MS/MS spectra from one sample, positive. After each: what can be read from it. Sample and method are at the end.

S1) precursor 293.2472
* 55.0547  228 (C4H7+)
* 57.0703  186 (C4H9+)
* 67.0545  604 (C5H7+)
* 69.0702  281 (C5H9+)
* 71.0858  248 (C5H11+)
* 79.0543  285 (C6H7+)
* 81.0700  1000 (C6H9+)
* 83.0856  203 (C6H11+)
* 85.0648  163 (C5H9O+)
* 91.0541  240 (C7H7+)
* 93.0699  410 (C7H9+)
* 95.0490  654 (C6H7O+)
* 95.0854  967 (C7H11+)
* 97.1011  168 (C7H13+)
* 99.0803  236 (C6H11O+)
* 105.0698  241 (C8H9+)
* 107.0854  330 (C8H11+)
* 109.1011  505 (C8H13+)
* 117.0698  158 (C9H9+)
* 119.0854  257 (C9H11+)
* 121.1010  313
* 123.0803  306 (C8H11O+)
* 123.1166  267 (C9H15+)
* 131.0854  198 (C10H11+)
* 133.1011  198 (C10H13+)
* 135.1167  205 (C10H15+)
* 137.0960  274 (C9H13O+)
* 145.1012  212 (C11H13+)
* 149.0960  253 (C10H13O+)
* 151.1116  998 (C10H15O+)
* 159.1167  197 (C12H15+)
* 163.1116  391 (C11H15O+)
* 165.1274  155 (C11H17O+)
* 177.1273  253 (C12H17O+)
* 275.2006  527
* 293.2468  319 (C19H33O2+ (precursor))
Which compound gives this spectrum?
Ion formula C19H33O2+; adduct and structure open. (p = 0.91). Elutes at 7.1 min.

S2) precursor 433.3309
* 55.0546  191 (C4H7+)
* 67.0546  181 (C5H7+)
* 69.0703  162 (C5H9+)
* 71.0857  1000 (C5H11+)
* 79.0544  181 (C6H7+)
* 81.0700  463 (C6H9+)
* 83.0857  286 (C6H11+)
* 93.0699  329 (C7H9+)
* 95.0855  615 (C7H11+)
* 97.1013  203 (C7H13+)
* 99.0804  828 (C6H11O+)
* 105.0697  424 (C8H9+)
* 107.0855  247 (C8H11+)
* 109.1011  315 (C8H13+)
* 119.0852  457 (C9H11+)
* 131.0854  224 (C10H11+)
* 133.1012  240 (C10H13+)
* 139.1121  275 (C9H15O+)
* 143.0856  158 (C11H11+)
* 147.1163  207 (C11H15+)
* 161.1327  201 (C12H17+)
* 173.1321  191 (C13H17+)
* 175.1479  181 (C13H19+)
* 185.1320  187 (C14H17+)
* 187.1480  309 (C14H19+)
* 189.1634  222 (C14H21+)
* 197.1321  187 (C15H17+)
* 199.1483  171 (C15H19+)
* 277.2176  169
* 299.2366  223 (C21H31O+)
* 317.2080  293
* 317.2469  355 (C21H33O2+)
* 333.2437  165
* 387.3260  161 (C26H43O2+)
* 397.3091  242 (C27H41O2+)
* 415.3197  373 (C27H43O3+)
Best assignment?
Ion formula C27H45O4+; adduct and structure open. (p = 0.97). Elutes at 7.2 min.

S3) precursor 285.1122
* 103.0540  47 (C8H7+)
* 131.0491  436 (C9H7O+)
* 171.1168  24 (C13H15+)
* 173.0596  20 (C11H9O2+)
* 175.1117  22
* 179.0701  25 (C10H11O3+)
* 181.0495  548 (C9H9O4+)
* 199.0596  20
* 239.1799  19
* 267.2102  25
* 285.1119  1000 (C17H17O4+ (precursor))
Annotation?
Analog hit: 5-hydroxy-7-methoxy-2-phenyl-2,3-dihydrochromen-4-one | COc1cc(O)c2c(c1)OC(c1ccccc1)CC2=O | [M+H]+ | delta +14.0157 | +CH2. Ion C17H17O4+, neutral C17H16O4. Likely change: one more CH2 (methylated form or homolog). The scaffold is a hypothesis. Elutes at 7.3 min.

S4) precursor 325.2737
* 55.0547  243 (C4H7+)
* 57.0703  486 (C4H9+)
* 67.0545  387 (C5H7+)
* 69.0701  512 (C5H9+)
* 71.0858  412 (C5H11+)
* 79.0544  171 (C6H7+)
* 81.0700  832 (C6H9+)
* 83.0856  555 (C6H11+)
* 85.1012  197 (C6H13+)
* 93.0698  372 (C7H9+)
* 95.0855  1000 (C7H11+)
* 97.0647  224 (C6H9O+)
* 97.1011  488 (C7H13+)
* 99.0802  115 (C6H11O+)
* 105.0698  93
* 107.0854  306 (C8H11+)
* 109.1011  570 (C8H13+)
* 111.0802  197 (C7H11O+)
* 111.1168  156 (C8H15+)
* 119.0855  115 (C9H11+)
* 121.1011  454
* 123.1167  173 (C9H15+)
* 125.0959  169 (C8H13O+)
* 133.1009  96 (C10H13+)
* 135.1167  493 (C10H15+)
* 137.1326  72 (C10H17+)
* 139.1118  172 (C9H15O+)
* 149.1323  248 (C11H17+)
* 153.1269  117 (C10H17O+)
* 163.1480  132 (C12H19+)
* 177.1637  93 (C13H21+)
* 221.0446  79
* 261.2565  102
* 289.1798  73
* 289.2518  75 (C20H33O+)
* 307.2628  115 (C20H35O2+)
Identity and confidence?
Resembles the [M+H]+ spectrum of FA 18:1 (m/z 283.2632); the precursor differs by +C2H2O. That gives C20H36O3 ([M+H]+). Elutes at 7.3 min.

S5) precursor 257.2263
* 67.0545  37 (C5H7+)
* 69.0703  35 (C5H9+)
* 81.0700  136 (C6H9+)
* 91.0539  30 (C7H7+)
* 93.0699  53 (C7H9+)
* 95.0855  149 (C7H11+)
* 97.1011  79 (C7H13+)
* 105.0699  104 (C8H9+)
* 107.0855  70 (C8H11+)
* 109.1011  178 (C8H13+)
* 111.1169  34 (C8H15+)
* 119.0855  80 (C9H11+)
* 121.1010  57
* 123.1167  104 (C9H15+)
* 129.0694  25 (C10H9+)
* 131.0853  45 (C10H11+)
* 133.1010  102 (C10H13+)
* 135.1167  86 (C10H15+)
* 145.1008  54 (C11H13+)
* 147.1167  137 (C11H15+)
* 149.1324  107 (C11H17+)
* 159.1167  49 (C12H15+)
* 161.1324  219 (C12H17+)
* 163.1481  69 (C12H19+)
* 169.1007  23
* 171.1168  29 (C13H15+)
* 173.1323  73 (C13H17+)
* 175.1480  241 (C13H19+)
* 183.1174  29
* 187.1121  26
* 187.1478  92 (C14H19+)
* 201.1635  178 (C15H21+)
* 215.1791  38 (C16H23+)
* 229.1947  35 (C17H25+)
* 239.1799  28
* 257.2262  1000 (C19H29+ (precursor))
Which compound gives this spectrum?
Ion formula C19H29+; adduct and structure open. (p = 0.99). Elutes at 7.4 min.

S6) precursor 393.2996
* 55.0547  102 (C4H7+)
* 57.0702  109 (C4H9+)
* 67.0545  201 (C5H7+)
* 69.0702  115 (C5H9+)
* 71.0858  1000 (C5H11+)
* 79.0545  134 (C6H7+)
* 81.0698  317 (C6H9+)
* 85.1011  129 (C6H13+)
* 91.0539  141 (C7H7+)
* 93.0699  190 (C7H9+)
* 95.0855  357 (C7H11+)
* 99.0803  752 (C6H11O+)
* 105.0694  138 (C8H9+)
* 107.0854  197 (C8H11+)
* 109.1011  134 (C8H13+)
* 113.0962  115 (C7H13O+)
* 117.0700  78 (C9H9+)
* 119.0855  183 (C9H11+)
* 121.1008  173
* 131.0493  78 (C9H7O+)
* 131.0853  142 (C10H11+)
* 135.1166  91 (C10H15+)
* 137.0960  88 (C9H13O+)
* 147.1161  135 (C11H15+)
* 149.0960  246 (C10H13O+)
* 157.1013  87 (C12H13+)
* 165.1274  168 (C11H17O+)
* 171.1173  97 (C13H15+)
* 179.0339  120
* 259.2042  111
* 277.2156  120 (C18H29O2+)
* 283.0959  104
* 289.1072  98
* 295.0966  97
* 357.2779  166 (C24H37O2+)
* 375.2904  294 (C24H39O3+)
What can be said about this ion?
Ion formula C24H41O4+; adduct and structure open. (p = 0.98). Elutes at 7.4 min.

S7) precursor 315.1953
* 69.0702  44 (C5H9+)
* 95.0852  31
* 107.0854  51 (C8H11+)
* 131.0853  45 (C10H11+)
* 133.1013  33 (C10H13+)
* 145.0646  40 (C10H9O+)
* 147.0802  99 (C10H11O+)
* 147.1165  31 (C11H15+)
* 171.0799  59 (C12H11O+)
* 187.1115  1000 (C13H15O+)
* 199.1114  86 (C14H15O+)
* 209.1322  38 (C16H17+)
* 213.1273  75 (C15H17O+)
* 227.1428  89 (C16H19O+)
* 251.1787  41 (C19H23+)
* 255.2101  48
* 269.1896  200 (C19H25O+)
* 297.1840  37
* 315.1953  737 (C20H27O3+ (precursor))
Best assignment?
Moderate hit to 1,4a-dimethyl-9-oxo-7-propan-2-yl-3,4,10,10a-tetrahydro-2H-phenanthrene-1-carboxylic acid, CC(C)c1ccc2c(c1)C(=O)CC1C(C)(C(=O)O)CCCC21C; C20H26O3 as [M+H]+. The formula is firmer than the structure. Elutes at 7.5 min.

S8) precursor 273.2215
* 67.0545  56 (C5H7+)
* 79.0544  44 (C6H7+)
* 81.0699  69 (C6H9+)
* 93.0700  77 (C7H9+)
* 95.0853  103 (C7H11+)
* 105.0697  78 (C8H9+)
* 107.0854  109 (C8H11+)
* 109.1012  175 (C8H13+)
* 117.0697  51 (C9H9+)
* 119.0854  90 (C9H11+)
* 121.1010  46
* 123.0803  101 (C8H11O+)
* 123.1167  64 (C9H15+)
* 131.0853  112 (C10H11+)
* 133.1010  70 (C10H13+)
* 135.1165  64 (C10H15+)
* 143.0856  85 (C11H11+)
* 145.1009  102 (C11H13+)
* 147.1166  93 (C11H15+)
* 149.0961  79 (C10H13O+)
* 151.1117  44 (C10H15O+)
* 157.1012  83 (C12H13+)
* 159.1167  53 (C12H15+)
* 163.1116  270 (C11H15O+)
* 171.1167  80 (C13H15+)
* 173.1321  63 (C13H17+)
* 185.1323  48 (C14H17+)
* 199.1481  81 (C15H19+)
* 213.1638  102 (C16H21+)
* 217.1593  120 (C15H21O+)
* 227.1802  61 (C17H23+)
* 231.1735  51 (C16H23O+)
* 245.1897  107 (C17H25O+)
* 255.1747  85
* 255.2103  107 (C19H27+)
* 273.2207  1000 (C19H29O+ (precursor))
Which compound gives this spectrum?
Ion formula C19H29O+; adduct and structure open. (p = 1.00). Elutes at 7.6 min.

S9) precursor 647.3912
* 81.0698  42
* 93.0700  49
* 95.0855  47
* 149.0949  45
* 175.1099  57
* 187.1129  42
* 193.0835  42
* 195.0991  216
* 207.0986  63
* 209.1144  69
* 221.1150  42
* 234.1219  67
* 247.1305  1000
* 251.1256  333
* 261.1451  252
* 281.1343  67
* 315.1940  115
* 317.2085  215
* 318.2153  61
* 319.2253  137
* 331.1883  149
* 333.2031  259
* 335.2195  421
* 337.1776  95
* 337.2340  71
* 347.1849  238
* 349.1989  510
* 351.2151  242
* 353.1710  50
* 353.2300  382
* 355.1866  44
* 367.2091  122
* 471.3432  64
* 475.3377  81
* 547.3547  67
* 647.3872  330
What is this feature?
No annotation. Elutes at 7.6 min.

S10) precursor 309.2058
* 55.0547  324 (C4H7+)
* 67.0546  594 (C5H7+)
* 69.0702  481 (C5H9+)
* 71.0859  406 (C5H11+)
* 79.0543  327 (C6H7+)
* 81.0701  1000 (C6H9+)
* 83.0856  332 (C6H11+)
* 91.0542  307 (C7H7+)
* 93.0699  484 (C7H9+)
* 95.0491  276 (C6H7O+)
* 95.0854  730 (C7H11+)
* 97.0649  280 (C6H9O+)
* 97.1013  209 (C7H13+)
* 99.0804  324 (C6H11O+)
* 105.0699  400 (C8H9+)
* 107.0856  388 (C8H11+)
* 109.1011  420 (C8H13+)
* 119.0856  260 (C9H11+)
* 121.1012  288
* 123.0804  279 (C8H11O+)
* 125.0965  258 (C8H13O+)
* 131.0854  207 (C10H11+)
* 133.1015  339 (C10H13+)
* 135.1166  217 (C10H15+)
* 137.0959  220 (C9H13O+)
* 137.1325  210
* 139.0754  337 (C8H11O2+)
* 147.1165  323 (C11H15+)
* 151.0754  222
* 151.1116  387 (C10H15O+)
* 161.1327  232 (C12H17+)
* 175.1117  228 (C12H15O+)
* 273.1853  341 (C18H25O2+)
* 277.2161  711
* 291.1959  945 (C18H27O3+)
* 309.2060  294 (C18H29O4+ (precursor))
Annotation?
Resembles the [M+H]+ spectrum of FA 18:3;O (m/z 295.2268); the precursor differs by +O -H2. So [M+H]+ of C18H28O4. Most simply CH2 oxidized to a carbonyl, position undetermined. The formula is firmer than the structure. Elutes at 7.7 min.

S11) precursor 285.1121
* 95.0854  17 (C7H11+)
* 103.0541  51 (C8H7+)
* 131.0492  377 (C9H7O+)
* 145.1012  18 (C11H13+)
* 171.1170  32 (C13H15+)
* 173.0597  22 (C11H9O2+)
* 179.0703  17 (C10H11O3+)
* 181.0495  525 (C9H9O4+)
* 197.1316  16 (C15H17+)
* 201.1638  21
* 267.2107  23
* 285.1121  1000 (C17H17O4+ (precursor))
Best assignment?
Level 3: related to the [M+H]+ ion of 5-hydroxy-7-methoxy-2-phenyl-2,3-dihydrochromen-4-one, COc1cc(O)c2c(c1)OC(c1ccccc1)CC2=O, with +CH2 (+14.0157 Da). So [M+H]+ of C17H16O4. Probably one more CH2 (methylated form or homolog); the site is not known. The scaffold is a hypothesis. Elutes at 7.7 min.

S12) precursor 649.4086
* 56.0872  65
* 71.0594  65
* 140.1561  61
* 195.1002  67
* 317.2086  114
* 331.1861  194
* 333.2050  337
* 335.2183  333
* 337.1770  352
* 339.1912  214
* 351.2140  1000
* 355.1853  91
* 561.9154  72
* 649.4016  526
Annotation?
Unknown. Elutes at 7.7 min.

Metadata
Source given for the study: environmental samples
Mass spectrometer: Q Exactive
Sample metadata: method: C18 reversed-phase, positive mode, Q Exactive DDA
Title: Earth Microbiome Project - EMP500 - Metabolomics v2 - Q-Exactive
